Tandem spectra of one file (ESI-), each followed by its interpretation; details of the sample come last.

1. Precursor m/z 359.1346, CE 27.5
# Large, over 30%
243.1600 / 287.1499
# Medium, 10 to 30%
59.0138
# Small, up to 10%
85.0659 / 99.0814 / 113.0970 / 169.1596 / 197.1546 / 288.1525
Ion C16H23O9-, likely [M-H]- of C16H24O9; structure open.
Peak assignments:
59.0138 C2H3O2-
85.0659 C5H9O-
99.0814 C6H11O-
113.0970 C7H13O-
197.1546 C12H21O2-
243.1600 C13H23O4-
287.1499 C14H23O6- (loss of C2O3)

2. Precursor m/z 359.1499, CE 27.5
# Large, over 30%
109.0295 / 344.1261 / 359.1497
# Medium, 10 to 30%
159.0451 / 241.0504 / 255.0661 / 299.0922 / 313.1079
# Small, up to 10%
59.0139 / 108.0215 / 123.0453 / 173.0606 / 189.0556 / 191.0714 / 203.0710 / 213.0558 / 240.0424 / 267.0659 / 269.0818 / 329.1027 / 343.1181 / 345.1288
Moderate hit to Isolariciresinol, COc1cc(C2c3cc(O)c(OC)cc3CC(CO)C2CO)ccc1O; C20H24O6 as [M-H]-. The formula is firmer than the structure. Class: Aryltetralin lignans.
Peak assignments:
109.0295 C6H5O2-
159.0451 C10H7O2-
173.0606 C11H9O2-
189.0556 C11H9O3-
191.0714 C11H11O3-
203.0710 C12H11O3-
213.0558 C13H9O3-
240.0424 C14H8O4-•
241.0504 C14H9O4-
255.0661 C15H11O4-
269.0818 C16H13O4- (loss of C4H10O2)
299.0922 C17H15O5- (loss of C3H8O)
313.1079 C18H17O5- (loss of C2H6O)
329.1027 C18H17O6- (loss of C2H6)
343.1181 C19H19O6- (loss of CH4)
344.1261 C19H20O6-•
359.1497 C20H23O6- (precursor)

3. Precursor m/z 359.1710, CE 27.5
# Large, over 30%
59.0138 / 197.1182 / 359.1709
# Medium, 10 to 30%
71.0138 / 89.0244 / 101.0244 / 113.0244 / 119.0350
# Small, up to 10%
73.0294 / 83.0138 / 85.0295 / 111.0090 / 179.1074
Ion C17H27O8-, likely [M-H]- of C17H28O8; structure open.
Peak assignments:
59.0138 C2H3O2-
71.0138 C3H3O2-
73.0294 C3H5O2-
83.0138 C4H3O2-
85.0295 C4H5O2-
89.0244 C3H5O3-
101.0244 C4H5O3-
111.0090 C5H3O3-
113.0244 C5H5O3-
119.0350 C4H7O4-
179.1074 C11H15O2-
197.1182 C11H17O3-
359.1709 C17H27O8- (precursor)

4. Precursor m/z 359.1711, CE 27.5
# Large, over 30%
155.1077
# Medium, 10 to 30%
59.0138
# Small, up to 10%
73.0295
Best ion formula, uncertain: C17H27O8-.
Peak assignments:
59.0138 C2H3O2-
73.0295 C3H5O2-
155.1077 C9H15O2-

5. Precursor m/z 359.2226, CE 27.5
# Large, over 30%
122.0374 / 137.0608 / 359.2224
Ion C22H31O4-, likely [M-H]- of C22H32O4; structure open.
Peak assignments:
122.0374 C7H6O2-•
137.0608 C8H9O2-
359.2224 C22H31O4- (precursor)

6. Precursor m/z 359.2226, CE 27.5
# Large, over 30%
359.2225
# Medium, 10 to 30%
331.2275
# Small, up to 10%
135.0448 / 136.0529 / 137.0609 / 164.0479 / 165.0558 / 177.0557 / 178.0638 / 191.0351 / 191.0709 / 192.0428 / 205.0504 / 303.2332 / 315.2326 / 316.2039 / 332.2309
Ion C22H31O4-, likely [M-H]- of C22H32O4; structure open.
Peak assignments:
135.0448 C8H7O2-
136.0529 C8H8O2-•
137.0609 C8H9O2-
164.0479 C9H8O3-•
165.0558 C9H9O3-
177.0557 C10H9O3-
178.0638 C10H10O3-•
191.0351 C10H7O4-
191.0709 C11H11O3-
192.0428 C10H8O4-•
205.0504 C11H9O4-
303.2332 C20H31O2- (loss of C2O2)
315.2326 C21H31O2- (loss of CO2)
331.2275 C21H31O3- (loss of CO)
359.2225 C22H31O4- (precursor)

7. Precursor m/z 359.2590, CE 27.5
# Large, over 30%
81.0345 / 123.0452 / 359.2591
Ion C23H35O3-, likely [M-H]- of C23H36O3; structure open.
Peak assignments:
81.0345 C5H5O-
123.0452 C7H7O2-
359.2591 C23H35O3- (precursor)
Ranked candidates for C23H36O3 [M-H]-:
1-(3,5-dihydroxyphenyl)heptadec-10-en-2-one, CCCCCCC=CCCCCCCCC(=O)Cc1cc(O)cc(O)c1 (0.40)
none of these (0.60)

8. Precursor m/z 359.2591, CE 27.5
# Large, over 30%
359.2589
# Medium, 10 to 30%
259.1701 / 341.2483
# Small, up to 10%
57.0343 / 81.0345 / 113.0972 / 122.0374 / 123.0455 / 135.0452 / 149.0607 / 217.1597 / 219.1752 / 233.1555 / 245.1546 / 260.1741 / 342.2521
Ion C23H35O3-, likely [M-H]- of C23H36O3; structure open.
Peak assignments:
57.0343 C3H5O-
81.0345 C5H5O-
113.0972 C7H13O-
122.0374 C7H6O2-•
123.0455 C7H7O2-
135.0452 C8H7O2-
149.0607 C9H9O2-
217.1597 C15H21O-
219.1752 C15H23O-
233.1555 C15H21O2-
245.1546 C16H21O2-
259.1701 C17H23O2-
341.2483 C23H33O2- (loss of H2O)
359.2589 C23H35O3- (precursor)
Ranked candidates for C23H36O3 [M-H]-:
CCCCCC(O)C=CC=CCCCCCCCc1cc(O)cc(O)c1 (in silico) (0.10)
CCCCCC1OC1CC=CCCCCCCCc1cc(O)cc(O)c1 (in silico) (0.08)
none of these (0.82)

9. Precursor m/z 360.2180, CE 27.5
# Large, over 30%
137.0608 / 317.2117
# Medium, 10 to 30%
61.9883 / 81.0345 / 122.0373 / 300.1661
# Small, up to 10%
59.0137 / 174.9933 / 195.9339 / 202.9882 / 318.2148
Best ion formula, uncertain: C21H30NO4-.
Peak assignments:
59.0137 C2H3O2-
81.0345 C5H5O-
122.0373 C7H6O2-•
137.0608 C8H9O2-
317.2117 C20H29O3- (loss of HNCO)

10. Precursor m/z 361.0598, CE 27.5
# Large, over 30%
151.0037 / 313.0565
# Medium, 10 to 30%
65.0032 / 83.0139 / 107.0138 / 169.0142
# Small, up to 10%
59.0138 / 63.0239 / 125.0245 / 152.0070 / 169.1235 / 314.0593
Ion C14H17O9S-; neutral C14H18O9S, RDBE 6; structure open.
Peak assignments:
59.0138 C2H3O2-
63.0239 C5H3-
65.0032 C4HO-
83.0139 C4H3O2-
125.0245 C6H5O3-
169.0142 C7H5O5-
313.0565 C13H13O9- (loss of CH4S)

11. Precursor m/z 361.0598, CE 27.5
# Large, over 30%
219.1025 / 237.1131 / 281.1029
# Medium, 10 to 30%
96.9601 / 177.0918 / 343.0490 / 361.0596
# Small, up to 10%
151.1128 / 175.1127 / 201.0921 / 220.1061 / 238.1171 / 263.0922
Ion C14H17O9S-, likely [M-H]- of C14H18O9S; structure open.
Peak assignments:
96.9601 HO4S-
151.1128 C10H15O-
175.1127 C12H15O-
177.0918 C11H13O2-
201.0921 C13H13O2-
219.1025 C13H15O3-
237.1131 C13H17O4-
263.0922 C14H15O5- (loss of H2O4S)
281.1029 C14H17O6- (loss of SO3)
343.0490 C14H15O8S- (loss of H2O)
361.0596 C14H17O9S- (precursor)
Ranked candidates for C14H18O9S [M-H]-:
O=C(O)CCCCCCc1cc(OS(=O)(=O)O)cc(O)c1C(=O)O (in silico) (0.08)
O=C(O)CCCCCCc1cc(O)cc(OS(=O)(=O)O)c1C(=O)O (in silico) (0.05)
none of these (0.87)

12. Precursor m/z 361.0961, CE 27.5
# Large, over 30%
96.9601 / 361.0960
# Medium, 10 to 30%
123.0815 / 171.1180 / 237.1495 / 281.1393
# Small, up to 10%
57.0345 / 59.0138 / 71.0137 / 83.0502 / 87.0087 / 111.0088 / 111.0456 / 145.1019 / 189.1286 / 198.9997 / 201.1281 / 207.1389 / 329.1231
Ion C15H21O8S-, likely [M-H]- of C15H22O8S; structure open.
Peak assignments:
57.0345 C3H5O-
59.0138 C2H3O2-
71.0137 C3H3O2-
83.0502 C5H7O-
87.0087 C3H3O3-
96.9601 HO4S-
111.0088 C5H3O3-
111.0456 C6H7O2-
123.0815 C8H11O-
145.1019 C11H13-
171.1180 C13H15-
189.1286 C13H17O-
201.1281 C14H17O-
207.1389 C13H19O2-
237.1495 C14H21O3-
281.1393 C15H21O5- (loss of SO3)
361.0960 C15H21O8S- (precursor)

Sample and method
Organism listed for the study: Ardisia japonica
Mass spectrometer: Q Exactive
Project: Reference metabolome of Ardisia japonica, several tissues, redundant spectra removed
